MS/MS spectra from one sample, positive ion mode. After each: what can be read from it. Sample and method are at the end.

Scan(spectrumId="F1", parentMz=476.1924, precursorCharge="1+", ions=[(119.0857, 100, "C9H11+"), (135.0806, 13, "C9H11O+"), (69.0340, 12, "C4H5O+"), (133.0651, 10, "C9H9O+"), (134.0732, 10), (118.0780, 8), (147.0652, 7, "C6H11O4+"), (129.0549, 7, "C6H9O3+"), (113.0420, 5), (150.0678, 5), (107.0857, 5, "C8H11+"), (111.0442, 4, "C6H7O2+"), (83.0494, 4, "C5H7O+"), (85.0285, 4, "C4H5O2+")])
Assignment: Ion C24H30NO9+; neutral C24H26O9, RDBE 12; structure open. RT 674 s.

Scan(spectrumId="F2", parentMz=268.1008, precursorCharge="1+", ions=[(240.1056, 100, "C12H18NO2S+ (loss of CO)"), (145.0320, 32, "C6H9O2S+"), (96.0810, 20, "C6H10N+"), (136.1124, 17, "C9H14N+"), (194.1000, 15, "C11H16NS+ (loss of C2H2O3)"), (73.0110, 12, "C3H5S+"), (222.0953, 8, "C12H16NOS+ (loss of CH2O2)"), (55.0185, 6, "C3H3O+")])
Assignment: Ion C13H18NO3S+; neutral C13H17NO3S, RDBE 6; structure open. RT 616 s.

Scan(spectrumId="F3", parentMz=310.1112, precursorCharge="1+", ions=[(240.1056, 100, "C12H18NO2S+ (loss of C3H2O2)"), (194.1001, 25, "C11H16NS+"), (145.0318, 15, "C6H9O2S+"), (96.0808, 14, "C6H10N+"), (136.1124, 12, "C9H14N+"), (282.1164, 8, "C14H20NO3S+ (loss of CO)"), (310.1111, 6, "C15H20NO4S+ precursor"), (160.1123, 5, "C11H14N+"), (73.0111, 4, "C3H5S+")])
Assignment: Ion C15H20NO4S+, likely [M+H]+ of C15H19NO4S; structure open. (p = 0.84). RT 639 s.

Scan(spectrumId="F4", parentMz=360.3117, precursorCharge="1+", ions=[(62.0606, 100, "C2H8NO+"), (324.2901, 72, "C20H38NO2+ (loss of 2 H2O)"), (342.3009, 27, "C20H40NO3+ (loss of H2O)"), (325.2758, 11), (95.0857, 7, "C7H11+"), (81.0702, 6, "C6H9+"), (69.0704, 6, "C5H9+"), (109.1013, 5, "C8H13+"), (83.0859, 4, "C6H11+"), (57.0705, 4, "C4H9+")])
Assignment: Ion C20H42NO4+, likely [M+H]+ of C20H41NO4; structure open. (p = 0.99). RT 646 s.
Chance of each structure for C20H41NO4 [M+H]+: 9,10-dihydroxy-N-(2-hydroxyethyl)octadecanamide, CCCCCCCCC(O)C(O)CCCCCCCC(=O)NCCO: 0.11; other: 0.89

Scan(spectrumId="F5", parentMz=219.0335, precursorCharge="1+", ions=[(113.0421, 100, "C6H9S+"), (145.0142, 63, "C6H9S2+ (loss of C3H6S)"), (114.0500, 13), (112.0343, 7), (219.0329, 6, "C9H15S3+ precursor"), (99.0265, 5, "C5H7S+")])
Assignment: Ion formula C9H15S3+; adduct and structure open. (p = 0.98). RT 680 s.
Chance of each structure for C9H14S3 [M+H]+: 2-[(prop-2-enyldisulfanyl)methyl]-3,4-dihydro-2H-thiopyran, C=CCSSCC1CCC=CS1: 0.20; 3-[(prop-2-enyldisulfanyl)methyl]-3,4-dihydro-2H-thiopyran, C=CCSSCC1CC=CSC1: 0.04; other: 0.76

Scan(spectrumId="F6", parentMz=325.2737, precursorCharge="1+", ions=[(325.2742, 100, "C20H37O3+ precursor"), (69.0703, 33, "C5H9+"), (83.0858, 26, "C6H11+"), (81.0702, 25, "C6H9+"), (95.0857, 25, "C7H11+"), (55.0548, 16, "C4H7+"), (97.1013, 16, "C7H13+"), (67.0547, 16, "C5H7+"), (121.1013, 15, "C9H13+"), (57.0341, 13, "C3H5O+"), (135.1171, 13, "C10H15+"), (57.0705, 12, "C4H9+"), (93.0701, 12, "C7H9+"), (109.1014, 11, "C8H13+"), (107.0857, 9, "C8H11+"), (71.0859, 6, "C5H11+"), (79.0545, 5, "C6H7+"), (97.0650, 5, "C6H9O+"), (149.1327, 5, "C11H17+"), (85.1015, 3, "C6H13+"), (123.1167, 3, "C9H15+"), (111.1171, 3, "C8H15+"), (111.0806, 3, "C7H11O+"), (113.0422, 3), (125.0963, 3, "C8H13O+"), (163.1486, 3, "C12H19+"), (71.0495, 2, "C4H7O+"), (233.2266, 2, "C17H29+ (loss of C3H8O3)")])
Assignment: Ion formula C20H37O3+; adduct and structure open. Class: Glycerolipids. (p = 1.00). RT 683 s.

Scan(spectrumId="F7", parentMz=283.0969, precursorCharge="1+", ions=[(147.0442, 100, "C9H7O2+"), (241.0863, 42, "C15H13O3+ (loss of C2H2O)"), (119.0493, 21, "C8H7O+"), (107.0493, 6, "C7H7O+")])
Assignment: Ion formula C17H15O4+; adduct and structure open. (p = 1.00). RT 660 s.

Scan(spectrumId="F8", parentMz=318.1340, precursorCharge="1+", ions=[(241.0864, 100, "C15H13O3+ (loss of C2H7NO2)"), (147.0443, 66, "C9H7O2+"), (283.0970, 61, "C17H15O4+ (loss of H2O + NH3)"), (119.0495, 4, "C8H7O+"), (301.1077, 4, "C17H17O5+ (loss of NH3)")])
Assignment: Ion formula C17H20NO5+; adduct and structure open. (p = 1.00). RT 661 s.

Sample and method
Source given for the study: 818|Bacteroides thetaiotaomicron
Instrument: Q Exactive
Method: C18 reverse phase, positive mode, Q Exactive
Medium: PSB
Time: 0 h
Treatment: Onions extract
Extract: C18 SPE, methanol-water (1:1)
Project: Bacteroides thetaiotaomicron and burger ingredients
